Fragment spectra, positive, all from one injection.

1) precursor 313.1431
Intense, 25-100%	149.0581 [C9H9O2+] / 211.0757 [C14H11O2+] / 237.0925 [C16H13O2+ (loss of C3H8O2)] / 253.0842 [C16H13O3+ (loss of C3H8O)] / 277.1222 [C19H17O2+ (loss of 2 H2O)] / 295.1323 [C19H19O3+ (loss of H2O)]
Moderate, 5-25%	199.0723 / 212.0768 / 238.0985 / 241.0927 / 249.0856 / 253.1223 [C17H17O2+ (loss of C2H4O2)] / 254.0879 / 259.1172 / 262.0970 / 275.2034 / 278.1216 / 296.1318
Call: Composition C19H21O4+; not identified further. It comes off at 3.2 min.

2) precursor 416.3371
Intense, 25-100%	188.1273 [C9H18NO3+]
Moderate, 5-25%	189.1322 / 206.1373 [C9H20NO4+] / 414.3279 / 416.3361 [precursor]
Faint, 0-5%	413.3250
Call: Ion C23H46NO5+, likely [M+H]+ of C23H45NO5; structure open. Class: Fatty Acyls. It comes off at 5.1 min.
Ranked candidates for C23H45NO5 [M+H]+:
  CCCCCCCCCCCCCC(=O)OCCCNC(=O)C(O)C(C)(C)CO (in silico), p=0.20
  other, p=0.80

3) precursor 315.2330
Intense, 25-100%	149.0583 [C9H9O2+] / 315.2318 [precursor]
Moderate, 5-25%	105.0304 / 135.1135 / 150.0604 / 193.1218 [C12H17O2+] / 207.1477 / 233.1578 / 247.1667 [C16H23O2+ (loss of C5H8)] / 259.1694 [C17H23O2+ (loss of C4H8)] / 313.2717
Faint, 0-5%	76.0708 / 95.0852 [C7H11+] / 194.1230 / 219.2125 / 231.1404 / 235.1674 [C15H23O2+ (loss of C6H8)] / 297.2227 [C21H29O+ (loss of H2O)]
Call: Composition C21H31O2+; not identified further. It comes off at 5.2 min.
Ranked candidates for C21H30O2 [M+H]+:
  Cannabidiol, C=C(C)C1CCC(C)=CC1c1c(O)cc(CCCCC)cc1O, p=0.22
  Cannabichromene, CCCCCc1cc(O)c2c(c1)OC(C)(CCC=C(C)C)C=C2, p=0.09
  Isotetrahydrocannabinol, C=C(C)C1CCC2(C)CC1c1c(O)cc(CCCCC)cc1O2, p=0.08
  Abnormal cannabidiol, C=C(C)C1CCC(C)=CC1c1c(O)cc(O)cc1CCCCC, p=0.04
  other, p=0.57

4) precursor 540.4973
Intense, 25-100%	250.2535 [C17H32N+] / 282.2849 / 522.4882 [C33H64NO3+ (loss of H2O)] / 537.6175
Moderate, 5-25%	125.0764 / 238.2555 / 251.2574 / 252.2683 [C17H34N+] / 254.2478 [C16H32NO+] / 268.2642 [C17H34NO+] / 299.2991 / 442.2133 / 504.4841 / 520.5284 / 537.5290 / 538.4318 / 538.5341 / 538.6288
Call: Composition C33H66NO4+; not identified further. It comes off at 6.7 min.

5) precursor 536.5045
Intense, 25-100%	264.2688 [C18H34N+] / 282.2787 [C18H36NO+]
Moderate, 5-25%	137.1305 [C10H17+] / 173.0788 / 262.2489 / 265.2625 / 266.2997 / 281.2908 / 299.3109 / 300.3113 / 357.1295 / 377.1506 / 417.2025 / 478.2916 / 491.9963 / 500.4857 [C34H62NO+ (loss of 2 H2O)] / 518.4936 [C34H64NO2+ (loss of H2O)] / 519.4937
Call: Level 3: Cer 18:1;O2/16:1 | C34H65NO3 | [M+H]+. It comes off at 6.9 min.

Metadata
Organism: Homo sapiens
Instrument: maXis
Study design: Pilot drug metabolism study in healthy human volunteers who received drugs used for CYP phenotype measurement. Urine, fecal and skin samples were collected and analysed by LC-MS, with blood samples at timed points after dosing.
Material: skin
Clinical group: healthy
Title: DrugMetabolism
